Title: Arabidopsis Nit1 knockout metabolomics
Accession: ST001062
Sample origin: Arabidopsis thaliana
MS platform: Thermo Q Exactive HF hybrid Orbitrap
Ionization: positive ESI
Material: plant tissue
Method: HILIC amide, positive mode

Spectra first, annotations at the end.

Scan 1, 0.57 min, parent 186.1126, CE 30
76.8761 <3>
95.0854 <4> = C7H11+
97.9715 <3>
105.0699 <7> = C8H9+
116.1067 <5> = C6H14NO+
123.0807 <60> = C8H11O+
124.1333 <4>
151.0755 <100> = C9H11O2+
168.1025 <27> = C9H14NO2+
186.1134 <5> = precursor
Scan 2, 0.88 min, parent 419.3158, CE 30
57.0702 <40> = C4H9+
71.0857 <88> = C5H11+
85.1013 <50> = C6H13+
127.1482 <6> = C9H19+
149.0235 <100> = C8H5O3+
167.0340 <5> = C8H7O4+
Scan 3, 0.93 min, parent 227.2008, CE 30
55.0546 <18> = C4H7+
57.0338 <45> = C3H5O+
57.0701 <20> = C4H9+
67.0543 <18> = C5H7+
69.0700 <54> = C5H9+
71.0492 <20> = C4H7O+
81.0701 <38> = C6H9+
83.0856 <51> = C6H11+
85.0649 <34> = C5H9O+
85.1013 <5> = C6H13+
93.0700 <13> = C7H9+
95.0856 <100> = C7H11+
97.1012 <18> = C7H13+
99.0804 <16> = C6H11O+
107.0857 <35> = C8H11+
109.1013 <91> = C8H13+
111.0803 <6> = C7H11O+
111.1169 <12> = C8H15+
113.0960 <12> = C7H13O+
121.1013 <51> = C9H13+
123.1170 <33> = C9H15+
125.0962 <13> = C8H13O+
127.1119 <7> = C8H15O+
135.1170 <35>
137.1327 <5> = C10H17+
139.1117 <6> = C9H15O+
149.1329 <47> = C11H17+
151.1485 <64> = C11H19+
163.1493 <5>
167.1429 <25> = C11H19O+
173.1338 <10>
191.1433 <6>
191.1797 <64> = C14H23+
209.1534 <27>
209.1897 <5> = C14H25O+
227.2007 <81> = precursor
Scan 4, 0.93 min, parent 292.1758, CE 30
67.0545 <4> = C5H7+
95.0856 <100> = C7H11+
113.0962 <24> = C7H13O+
155.1067 <23> = C9H15O2+
215.1279 <38> = C11H19O4+
Scan 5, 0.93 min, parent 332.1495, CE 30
105.0338 <4> = C7H5O+
149.0599 <100> = C9H9O2+
214.0591 <5>

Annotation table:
1 (186.1126): The ion is C9H16NO3+.
2 (419.3158): C26H43O4+ fits the precursor and fragments; [M+H]+ of C26H42O4. Structure not assigned.
3 (227.2008): C14H27O2+; most likely C14H26O2 as [M+H]+. No structure assigned.
4 (292.1758): The ion is C13H26NO6+. Likely class: Carboxylic acids and derivatives.
5 (332.1495): The ion is C18H22NO5+.
Candidates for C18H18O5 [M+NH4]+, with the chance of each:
- Diethylene glycol dibenzoate, O=C(OCCOCCOC(=O)c1ccccc1)c1ccccc1 30%
- other 70%
